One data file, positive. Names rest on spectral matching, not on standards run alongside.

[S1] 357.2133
70.0654(98) [C4H8N+]
72.0810(14) [C4H10N+]
84.0444(7) [C4H6NO+]
84.0809(6) [C5H10N+]
86.0965(100) [C5H12N+]
110.0713(22) [C5H8N3+]
112.0505(10) [C4H6N3O+]
116.0706(15) [C5H10NO2+]
131.1180(6) [C6H15N2O+]
132.1020(11) [C6H14NO2+]
133.0608(13) [C4H9N2O3+]
147.0767(5) [C5H11N2O3+]
173.0919(8) [C7H13N2O3+]
181.0972(9) [C9H13N2O2+]
183.1496(10) [C10H19N2O+]
199.1806(24) [C11H23N2O+]
208.1100(6)
209.0910(7) [C10H13N2O3+]
211.1445(8) [C11H19N2O2+]
215.1388(12) [C10H19N2O3+]
227.1756(8) [C12H23N2O2+]
230.1133(6) [C9H16N3O4+]
242.1497(7) [C11H20N3O3+]
243.1332(6) [C11H19N2O4+]
244.1292(5) [C10H18N3O4+]
245.1128(63) [C10H17N2O5+]
246.1153(6)
339.2025(8) [C16H27N4O4+]
Identity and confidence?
Ion C16H29N4O5+, likely [M+H]+ of C16H28N4O5; structure open. (p = 0.97). tR 1.0 min.

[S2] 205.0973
118.0651(9) [C8H8N+]
132.0809(5) [C9H10N+]
144.0808(12) [C10H10N+]
146.0601(76) [C9H8NO+]
147.0636(10)
159.0916(9) [C10H11N2+]
170.0599(4) [C11H8NO+]
188.0707(100) [C11H10NO2+]
189.0741(16)
Best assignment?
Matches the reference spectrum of Tryptophan. Formula C11H12N2O2, ion [M+H]+, structure c1cccc2c(CC(N)C(=O)O)c[nH]c12. The isomer O=C(O)CNCc1c[nH]c2ccccc12 fits about as well. tR 1.0 min.

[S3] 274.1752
55.0547(4)
60.0448(6) [C2H6NO+]
70.0654(15) [C4H8N+]
72.0810(87) [C4H10N+]
73.0843(4)
84.0808(7) [C5H10N+]
86.0964(35) [C5H12N+]
115.0866(37) [C5H11N2O+]
116.0707(3)
117.0658(4)
118.0862(17) [C5H12NO2+]
129.1023(100) [C6H13N2O+]
130.0865(3)
130.1061(7)
132.1021(22) [C6H14NO2+]
143.0816(15) [C6H11N2O2+]
143.1179(4) [C7H15N2O+]
145.0607(5) [C5H9N2O3+]
157.0971(31) [C7H13N2O2+]
157.1334(10) [C8H17N2O+]
161.0919(3)
171.1129(5) [C8H15N2O2+]
175.1075(12) [C7H15N2O3+]
185.1286(3)
189.1234(4) [C8H17N2O3+]
203.1391(5) [C9H19N2O3+]
258.1456(4)
Identity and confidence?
Ion C12H24N3O4+, likely [M+H]+ of C12H23N3O4; structure open. (p = 0.97). tR 1.0 min.

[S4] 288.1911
60.0448(5) [C2H6NO+]
70.0653(5) [C4H8N+]
72.0810(72) [C4H10N+]
73.0843(3)
74.0602(19) [C3H8NO+]
84.0444(5) [C4H6NO+]
84.0808(4)
86.0600(9) [C4H8NO+]
86.0964(41) [C5H12N+]
113.0709(12) [C5H9N2O+]
118.0863(6) [C5H12NO2+]
131.0816(37) [C5H11N2O2+]
132.1020(23) [C6H14NO2+]
141.0659(3)
143.1180(100) [C7H15N2O+]
144.0655(4)
144.1216(8)
159.0763(31) [C6H11N2O3+]
171.1127(32) [C8H15N2O2+]
172.1166(3)
173.1288(5) [C8H17N2O2+]
185.1652(4) [C10H21N2O+]
189.1234(8) [C8H17N2O3+]
261.0542(3)
272.1600(6) [C12H22N3O4+]
What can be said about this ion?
Ion C13H26N3O4+, likely [M+H]+ of C13H25N3O4; structure open. (p = 0.99). tR 1.0 min.
Candidates for C13H25N3O4 [M+H]+, with the chance of each: Ala-Val-Val, CC(N)C(=O)NC(C(=O)NC(C(=O)O)C(C)C)C(C)C, p=0.35; Val-Ala-Val, CC(NC(=O)C(N)C(C)C)C(=O)NC(C(=O)O)C(C)C, p=0.04; none of these, p=0.61

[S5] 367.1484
60.0448(56) [C2H6NO+]
70.0654(69) [C4H8N+]
72.0810(22) [C4H10N+]
74.0603(16) [C3H8NO+]
84.0453(20) [C4H6NO+]
85.0285(17) [C4H5O2+]
86.0973(22) [C5H12N+]
110.0714(77)
115.0518(15)
116.0708(28) [C5H10NO2+]
120.0809(100) [C8H10N+]
130.0670(25)
132.0826(18)
136.0761(19) [C8H10NO+]
144.0828(34)
146.0601(34) [C9H8NO+]
156.0806(37) [C11H10N+]
166.0887(19)
188.0709(82) [C11H10NO2+]
191.1209(20)
202.0847(35)
209.1402(24) [C12H19NO2+•]
221.1285(57) [C12H17N2O2+]
229.0970(96) [C13H13N2O2+]
258.1120(26) [C15H16NO3+]
276.1227(26) [C15H18NO4+]
332.1189(38)
349.1462(46)
Which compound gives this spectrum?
Ion C17H23N2O7+, likely [M+H]+ of C17H22N2O7; structure open. (p = 0.96). tR 1.1 min.
Candidates for C17H22N2O7 [M+H]+, with the chance of each: 1-beta-D-Glucopyranosyl-L-tryptophan, NC(Cc1cn(C2OC(CO)C(O)C(O)C2O)c2ccccc12)C(=O)O, p=0.09; Tryptophan 2-C-mannoside, NC(Cc1c(C2OC(CO)C(O)C(O)C2O)[nH]c2ccccc12)C(=O)O, p=0.06; none of these, p=0.85

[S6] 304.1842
70.0654(14) [C4H8N+]
72.0810(41) [C4H10N+]
74.0602(45) [C3H8NO+]
83.0605(8) [C4H7N2+]
84.0808(12) [C5H10N+]
86.0965(65) [C5H12N+]
87.0997(8)
100.0757(36) [C5H10NO+]
101.0711(15) [C4H9N2O+]
110.0601(9) [C6H8NO+]
113.0711(12) [C5H9N2O+]
116.0707(19) [C5H10NO2+]
127.0503(13) [C5H7N2O2+]
127.0867(14) [C6H11N2O+]
129.1023(34) [C6H13N2O+]
130.0865(9) [C6H12NO2+]
132.1021(40) [C6H14NO2+]
145.0972(100) [C6H13N2O2+]
146.1011(8)
147.1129(8) [C6H15N2O2+]
150.0584(15)
159.1127(45) [C7H15N2O2+]
173.0921(64) [C7H13N2O3+]
174.0957(8)
187.1079(11) [C8H15N2O3+]
187.1441(8) [C9H19N2O2+]
203.1393(8) [C9H19N2O3+]
233.1497(12) [C10H21N2O4+]
Best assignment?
Ion C13H26N3O5+, likely [M+H]+ of C13H25N3O5; structure open. Likely class: Polypeptides. (p = 0.97). tR 1.1 min.
Candidates for C13H25N3O5 [M+H]+, with the chance of each: Thr-Ala-Ile, CCC(C)C(NC(=O)C(C)NC(=O)C(N)C(C)O)C(=O)O, p=0.26; Thr-Ala-Leu, CC(C)CC(NC(=O)C(C)NC(=O)C(N)C(C)O)C(=O)O, p=0.09; none of these, p=0.65

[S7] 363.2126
72.0810(20) [C4H10N+]
74.0602(8) [C3H8NO+]
86.0600(16) [C4H8NO+]
86.0964(32) [C5H12N+]
96.0443(10) [C5H6NO+]
128.1070(6) [C7H14NO+]
132.1020(14) [C6H14NO2+]
140.0726(5)
150.0914(22) [C9H12NO+]
152.1070(6) [C9H14NO+]
164.1070(31) [C10H14NO+]
166.1226(10) [C10H16NO+]
182.1177(6) [C10H16NO2+]
186.1153(13) [C12H14N2+•]
200.1283(24) [C10H18NO3+]
201.1321(5)
203.1028(11) [C8H15N2O4+]
203.1425(8) [C14H19O+]
231.1010(8) [C14H15O3+]
241.1545(5) [C12H21N2O3+]
245.1492(16) [C11H21N2O4+]
263.1748(11) [C15H23N2O2+]
281.1539(7)
281.1900(6)
309.1799(100) [C16H25N2O4+]
310.1830(23)
327.1910(10) [C16H27N2O5+]
345.2025(7) [C16H29N2O6+]
What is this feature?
Ion C16H31N2O7+, likely [M+H]+ of C16H30N2O7; structure open. (p = 0.95). tR 1.1 min.

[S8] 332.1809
70.0654(5) [C4H8N+]
72.0810(38) [C4H10N+]
74.0602(9) [C3H8NO+]
84.0444(5) [C4H6NO+]
86.0964(100) [C5H12N+]
87.0996(6)
102.0549(12) [C4H8NO2+]
120.0656(4)
130.0864(15) [C6H12NO2+]
132.1020(12) [C6H14NO2+]
155.0814(8) [C7H11N2O2+]
157.0972(6) [C7H13N2O2+]
159.0916(7) [C10H11N2+]
173.0921(16) [C7H13N2O3+]
175.0866(9) [C10H11N2O+]
175.1078(12) [C7H15N2O3+]
185.1649(28) [C10H21N2O+]
187.1078(13) [C8H15N2O3+]
199.1806(14) [C11H23N2O+]
201.0871(12) [C8H13N2O4+]
203.1026(11) [C8H15N2O4+]
213.1597(9) [C11H21N2O2+]
215.1028(6) [C9H15N2O4+]
215.1386(4)
221.0920(16) [C11H13N2O3+]
227.1753(5) [C12H23N2O2+]
233.1498(4) [C10H21N2O4+]
272.1589(5) [C12H22N3O4+]
Which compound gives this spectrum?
Ion C14H26N3O6+, likely [M+H]+ of C14H25N3O6; structure open. (p = 0.97). tR 1.1 min.

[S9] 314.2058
60.0446(3)
70.0654(100) [C4H8N+]
71.0686(4)
72.0810(33) [C4H10N+]
84.0809(5) [C5H10N+]
86.0965(11) [C5H12N+]
110.0713(4)
116.0707(26) [C5H10NO2+]
157.0970(18) [C7H13N2O2+]
169.1334(14) [C9H17N2O+]
171.1491(9) [C9H19N2O+]
173.1288(4)
185.0922(12) [C8H13N2O3+]
197.1288(14) [C10H17N2O2+]
199.1447(4)
215.1390(94) [C10H19N2O3+]
216.1423(13)
229.1545(19) [C11H21N2O3+]
314.2072(15) [C15H28N3O4+ (precursor)]
Annotation?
Ion C15H28N3O4+, likely [M+H]+ of C15H27N3O4; structure open. (p = 0.95). tR 1.2 min.

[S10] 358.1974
70.0654(57) [C4H8N+]
71.0686(4)
72.0810(15) [C4H10N+]
84.0444(7) [C4H6NO+]
86.0965(100) [C5H12N+]
87.0998(3)
102.0551(3)
116.0707(12) [C5H10NO2+]
129.1025(3)
132.1021(23) [C6H14NO2+]
133.0608(6) [C4H9N2O3+]
148.0607(4)
173.0919(3)
181.0972(22) [C9H13N2O2+]
185.1650(12) [C10H21N2O+]
199.1807(21) [C11H23N2O+]
209.0922(18) [C10H13N2O3+]
213.1600(5) [C11H21N2O2+]
215.1392(4) [C10H19N2O3+]
227.1752(8) [C12H23N2O2+]
229.1547(5) [C11H21N2O3+]
245.1128(16) [C10H17N2O5+]
What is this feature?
Ion C16H28N3O6+, likely [M+H]+ of C16H27N3O6; structure open. Likely class: Carboxylic acids and derivatives. (p = 0.99). tR 1.2 min.
Candidates for C16H27N3O6 [M+H]+, with the chance of each: Pro-Glu-Ile, CCC(C)C(NC(=O)C(CCC(=O)O)NC(=O)C1CCCN1)C(=O)O, p=0.12; Glu-Ile-Pro, CCC(C)C(NC(=O)C(N)CCC(=O)O)C(=O)N1CCCC1C(=O)O, p=0.03; none of these, p=0.85

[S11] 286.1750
55.0550(4) [C4H7+]
60.0452(4)
70.0654(100) [C4H8N+]
71.0693(4)
72.0810(88) [C4H10N+]
74.0602(5) [C3H8NO+]
84.0445(8) [C4H6NO+]
84.0808(9) [C5H10N+]
86.0965(38) [C5H12N+]
100.0756(50) [C5H10NO+]
102.0552(5) [C4H8NO2+]
110.0713(10) [C5H8N3+]
116.0706(31) [C5H10NO2+]
118.0862(9) [C5H12NO2+]
127.0867(88) [C6H11N2O+]
128.0719(4)
128.0903(7)
129.1024(6) [C6H13N2O+]
130.0879(4)
143.1180(70) [C7H15N2O+]
155.0815(58) [C7H11N2O2+]
156.0882(6)
171.1128(34) [C8H15N2O2+]
171.1491(55) [C9H19N2O+]
173.0923(19) [C7H13N2O3+]
185.1651(8) [C10H21N2O+]
189.1233(9) [C8H17N2O3+]
229.1544(18) [C11H21N2O3+]
Annotation?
Ion C13H24N3O4+, likely [M+H]+ of C13H23N3O4; structure open. Likely class: Carboxylic acids and derivatives. (p = 0.98). tR 1.2 min.

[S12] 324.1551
70.0654(26) [C4H8N+]
72.0810(11) [C4H10N+]
74.0602(23) [C3H8NO+]
84.0445(8) [C4H6NO+]
84.0811(7) [C5H10N+]
85.0396(17) [C3H5N2O+]
86.0601(19) [C4H8NO+]
86.0964(16) [C5H12N+]
110.0713(13) [C5H8N3+]
113.0710(17) [C5H9N2O+]
116.0707(7) [C5H10NO2+]
120.0809(100) [C8H10N+]
121.0842(12)
122.0714(13) [C6H8N3+]
131.0816(26) [C5H11N2O2+]
156.0767(8) [C6H10N3O2+]
159.0765(21) [C6H11N2O3+]
166.0863(37) [C9H12NO2+]
170.0635(35)
177.1049(36)
186.0585(14)
188.0741(55)
204.0691(24) [C14H8N2+•]
211.1442(7) [C11H19N2O2+]
213.1235(15) [C10H17N2O3+]
225.1269(6)
249.1227(6) [C13H17N2O3+]
306.1497(13)
Which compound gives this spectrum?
The ion is C15H22N3O5+. May be an in-source fragment. (p = 1.00). tR 1.2 min.

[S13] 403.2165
60.0447(6) [C2H6NO+]
70.0654(19) [C4H8N+]
72.0810(100) [C4H10N+]
73.0843(6)
74.0602(11) [C3H8NO+]
84.0444(11) [C4H6NO+]
86.0964(43) [C5H12N+]
102.0548(10) [C4H8NO2+]
118.0877(7)
126.0550(12) [C6H8NO2+]
129.1039(7)
132.1021(12) [C6H14NO2+]
141.0677(12)
143.1180(6) [C7H15N2O+]
157.1337(5) [C8H17N2O+]
159.0766(17) [C6H11N2O3+]
173.0947(7)
187.0716(27) [C7H11N2O4+]
187.1106(11)
189.0874(6) [C7H13N2O4+]
189.1243(7) [C8H17N2O3+]
201.0874(8) [C8H13N2O4+]
201.1235(11) [C9H17N2O3+]
217.0820(7) [C8H13N2O5+]
217.1548(15) [C10H21N2O3+]
219.1338(9) [C9H19N2O4+]
229.1182(7) [C10H17N2O4+]
286.1442(8)
What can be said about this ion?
Ion C17H31N4O7+, likely [M+H]+ of C17H30N4O7; structure open. Likely class: Polypeptides. (p = 0.97). tR 1.2 min.

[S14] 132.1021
69.0701(5) [C5H9+]
81.0448(6)
86.0964(100) [C5H12N+]
87.0996(7)
112.0215(11)
113.0295(8)
122.0193(3)
123.0791(23)
What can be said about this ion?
The ion is C6H14NO2+. Likely class: Carboxylic acids and derivatives. May be an in-source fragment. (p = 1.00). tR 1.2 min.

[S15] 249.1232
56.0499(9) [C3H6N+]
70.0654(38) [C4H8N+]
72.0810(26) [C4H10N+]
74.0610(9) [C3H8NO+]
84.0445(13) [C4H6NO+]
84.0808(20) [C5H10N+]
86.0964(30) [C5H12N+]
104.0530(11)
110.0716(13)
129.1025(12) [C6H13N2O+]
136.0776(9)
144.0809(42) [C10H10N+]
154.0671(8)
156.0788(9)
158.0963(70) [C11H12N+]
159.1016(8)
168.0831(22)
172.0756(52) [C11H10NO+]
173.0809(8)
186.1150(13) [C12H14N2+•]
188.0706(17) [C11H10NO2+]
196.0762(10) [C13H10NO+]
214.0864(55) [C13H12NO2+]
215.0930(9)
231.1129(32) [C13H15N2O2+]
232.0966(100) [C13H14NO3+]
233.0998(20)
249.1271(8)
Identity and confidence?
The ion is C13H17N2O3+. (p = 0.94). tR 1.2 min.
Candidates for C13H16N2O3 [M+H]+, with the chance of each: 2-amino-3-[2-(2-hydroxyethyl)-1H-indol-3-yl]propanoic acid, NC(Cc1c(CCO)[nH]c2ccccc12)C(=O)O, p=0.20; none of these, p=0.80

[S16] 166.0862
70.0654(3)
72.0810(4)
74.0239(3)
84.0808(7) [C5H10N+]
84.9597(28)
86.0965(8)
93.0699(3)
102.9702(7)
103.0542(3)
107.0492(4)
120.0809(100) [C8H10N+]
120.9808(3)
121.0651(6) [C8H9O+]
121.0843(11)
129.1024(4)
130.0865(3)
131.0494(4)
142.9670(8)
166.0883(4)
Best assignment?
The ion is C9H12NO2+. (p = 1.00) Co-elutes with S12, which gives this ion as a fragment: possibly formed in the source. tR 1.3 min.

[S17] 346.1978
60.0448(4) [C2H6NO+]
70.0653(13) [C4H8N+]
72.0810(100) [C4H10N+]
73.0843(6)
74.0602(10) [C3H8NO+]
84.0444(7) [C4H6NO+]
84.0808(7) [C5H10N+]
86.0964(65) [C5H12N+]
102.0549(5) [C4H8NO2+]
116.0719(4)
118.0862(7) [C5H12NO2+]
120.0656(4) [C4H10NO3+]
129.0659(4)
129.1023(8) [C6H13N2O+]
130.0864(4) [C6H12NO2+]
132.1021(7) [C6H14NO2+]
136.0758(8) [C8H10NO+]
147.1129(5) [C6H15N2O2+]
171.0765(7) [C7H11N2O3+]
171.1495(4) [C9H19N2O+]
173.1309(6)
183.1131(6) [C9H15N2O2+]
189.0872(8) [C7H13N2O4+]
199.1807(10) [C11H23N2O+]
201.1238(10) [C9H17N2O3+]
217.0822(8) [C8H13N2O5+]
217.1547(14) [C10H21N2O3+]
229.1181(17) [C10H17N2O4+]
What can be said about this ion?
Ion C15H28N3O6+, likely [M+H]+ of C15H27N3O6; structure open. (p = 0.98). tR 1.3 min.

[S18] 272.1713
60.0560(12)
70.0654(69) [C4H8N+]
71.0687(3)
72.0810(25) [C4H10N+]
84.0444(3) [C4H6NO+]
84.0807(4) [C5H10N+]
86.0965(10) [C5H12N+]
98.0600(4) [C5H8NO+]
112.0869(13) [C5H10N3+]
115.0866(7) [C5H11N2O+]
116.0707(33) [C5H10NO2+]
118.0862(4) [C5H12NO2+]
126.0221(6)
129.1024(18) [C6H13N2O+]
140.0822(3) [C6H10N3O+]
143.0816(3)
157.0970(5) [C7H13N2O2+]
157.1085(8) [C6H13N4O+]
158.0924(7) [C6H12N3O2+]
175.1193(35) [C6H15N4O2+]
176.1236(3)
195.1133(5) [C10H15N2O2+]
213.1234(17) [C10H17N2O3+]
214.1263(2)
238.1192(3)
254.1608(8) [C11H20N5O2+]
255.1442(12) [C11H19N4O3+]
272.1712(100) [C11H22N5O3+ (precursor)]
What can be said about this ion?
The ion is C11H22N5O3+. Likely class: Carboxylic acids and derivatives. (p = 1.00). tR 1.3 min.

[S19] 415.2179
70.0654(100) [C4H8N+]
71.0687(5)
72.0810(17) [C4H10N+]
84.0445(4) [C4H6NO+]
86.0965(27) [C5H12N+]
102.0550(5) [C4H8NO2+]
116.0709(3)
127.0867(10) [C6H11N2O+]
132.1019(4) [C6H14NO2+]
155.0816(31) [C7H11N2O2+]
157.1336(3)
159.0764(5) [C6H11N2O3+]
162.0912(3)
185.1650(4)
187.0717(9) [C7H11N2O4+]
187.1104(4)
197.1287(7) [C10H17N2O2+]
203.1029(15) [C8H15N2O4+]
215.1391(8) [C10H19N2O3+]
217.1184(8) [C9H17N2O4+]
229.1545(5) [C11H21N2O3+]
243.1337(10) [C11H19N2O4+]
256.1295(3)
284.1234(16) [C12H18N3O5+]
302.1344(4) [C12H20N3O6+]
415.2180(12) [C18H31N4O7+ (precursor)]
What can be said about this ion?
Ion C18H31N4O7+, likely [M+H]+ of C18H30N4O7; structure open. Likely class: Polypeptides. (p = 0.99). tR 1.3 min.
Candidates for C18H30N4O7 [M+H]+, with the chance of each: CCC(C)C(NC(=O)C(CCC(=O)O)NC(=O)CNC(=O)C1CCCN1)C(=O)O (in silico), p=0.10; CC(C)CC(NC(=O)C(CCC(=O)O)NC(=O)CNC(=O)C1CCCN1)C(=O)O (in silico), p=0.09; none of these, p=0.81

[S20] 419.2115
60.0448(21) [C2H6NO+]
70.0654(27) [C4H8N+]
72.0810(78) [C4H10N+]
74.0602(36) [C3H8NO+]
84.0444(20) [C4H6NO+]
86.0965(100) [C5H12N+]
102.0549(58) [C4H8NO2+]
132.1021(61) [C6H14NO2+]
141.0678(22)
143.1179(12) [C7H15N2O+]
155.0814(20) [C7H11N2O2+]
159.0784(20) [C9H9N3+•]
173.0923(59) [C7H13N2O3+]
173.1285(55) [C8H17N2O2+]
187.0716(16) [C7H11N2O4+]
187.1444(16) [C9H19N2O2+]
189.0868(13) [C7H13N2O4+]
201.0873(41) [C8H13N2O4+]
201.1238(34) [C9H17N2O3+]
203.1033(18) [C8H15N2O4+]
215.1391(20) [C10H19N2O3+]
217.0820(25) [C8H13N2O5+]
219.1340(81) [C9H19N2O4+]
231.1007(15) [C14H15O3+]
233.1495(21) [C10H21N2O4+]
270.1080(12) [C11H16N3O5+]
288.1230(22) [C16H18NO4+]
401.2050(13) [C17H29N4O7+]
What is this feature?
Ion C17H31N4O8+, likely [M+H]+ of C17H30N4O8; structure open. Likely class: Polypeptides. (p = 0.98). tR 1.3 min.

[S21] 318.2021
70.0653(12) [C4H8N+]
72.0810(100) [C4H10N+]
74.0602(32) [C3H8NO+]
84.0444(8) [C4H6NO+]
84.0808(10) [C5H10N+]
86.0964(41) [C5H12N+]
102.0548(7) [C4H8NO2+]
110.0713(7) [C5H8N3+]
116.0706(9) [C5H10NO2+]
118.0863(13) [C5H12NO2+]
127.0867(8) [C6H11N2O+]
128.1070(37) [C7H14NO+]
129.1022(7) [C6H13N2O+]
130.0864(7) [C6H12NO2+]
132.1020(18) [C6H14NO2+]
138.0916(6) [C8H12NO+]
141.0659(18) [C6H9N2O2+]
143.1177(5) [C7H15N2O+]
155.1177(8) [C8H15N2O+]
156.0765(7) [C6H10N3O2+]
159.0762(19) [C6H11N2O3+]
173.1285(90) [C8H17N2O2+]
174.1322(8)
183.1127(9) [C9H15N2O2+]
187.0716(13) [C7H11N2O4+]
201.1235(68) [C9H17N2O3+]
202.1270(8)
219.1338(44) [C9H19N2O4+]
Best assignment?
Ion C14H28N3O5+, likely [M+H]+ of C14H27N3O5; structure open. Likely class: Polypeptides. (p = 0.95). tR 1.4 min.
Candidates for C14H27N3O5 [M+H]+, with the chance of each: Thr-Val-Val, CC(C)C(NC(=O)C(NC(=O)C(N)C(C)O)C(C)C)C(=O)O, p=0.15; Ser-Leu-Val, CC(C)CC(NC(=O)C(N)CO)C(=O)NC(C(=O)O)C(C)C, p=0.03; none of these, p=0.82

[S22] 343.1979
70.0654(100) [C4H8N+]
71.0686(4)
72.0810(37) [C4H10N+]
84.0445(5) [C4H6NO+]
84.0807(5) [C5H10N+]
86.0965(25) [C5H12N+]
116.0707(26) [C5H10NO2+]
127.0867(4) [C6H11N2O+]
129.1022(5) [C6H13N2O+]
130.0865(4)
132.1022(5) [C6H14NO2+]
136.0760(12) [C8H10NO+]
147.1150(7)
155.0815(14) [C7H11N2O2+]
173.0921(5) [C7H13N2O3+]
183.1159(4)
185.0923(14) [C8H13N2O3+]
212.1037(8) [C9H14N3O3+]
213.0870(8) [C9H13N2O4+]
215.1390(4) [C10H19N2O3+]
228.1378(4)
229.1191(9) [C10H17N2O4+]
229.1543(19) [C11H21N2O3+]
231.0977(4) [C9H15N2O5+]
267.1335(8) [C13H19N2O4+]
309.1434(11)
326.1703(4) [C15H24N3O5+]
343.1963(12) [C15H27N4O5+ (precursor)]
Annotation?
Ion C15H27N4O5+, likely [M+H]+ of C15H26N4O5; structure open. (p = 0.96). tR 1.4 min.
Candidates for C15H26N4O5 [M+H]+, with the chance of each: Asn-Ile-Pro, CCC(C)C(NC(=O)C(N)CC(N)=O)C(=O)N1CCCC1C(=O)O, p=0.12; Asn-Leu-Pro, CC(C)CC(NC(=O)C(N)CC(N)=O)C(=O)N1CCCC1C(=O)O, p=0.05; none of these, p=0.83

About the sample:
Species: Mus musculus
Acquired on: Q-Exactive
Preparation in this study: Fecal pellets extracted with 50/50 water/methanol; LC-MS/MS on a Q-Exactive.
Study design: Fecal pellets were collected repeatedly over several weeks from male LDLR knockout mice on a high-fat diet. Mice were housed either in a chamber with intermittent hypoxia (IHH) or on the counter in room air, with different exposure durations. The study looks at how the exposure changes the fecal metabolome over time.
Run details: dose: 8 weeks; medium: high-fat diet; setting: In chamber; latitude and longitude as deposited: 32.84 N, 117.26 W; cage: 1; genotype: LDLR knockout; treatment: intermittent hypoxia (IHH); extract: 50/50 water/methanol; material: feces; time: collection 11
Title: Mouse Fecal Metabolites
Tags: Mouse, Fecal, Feces
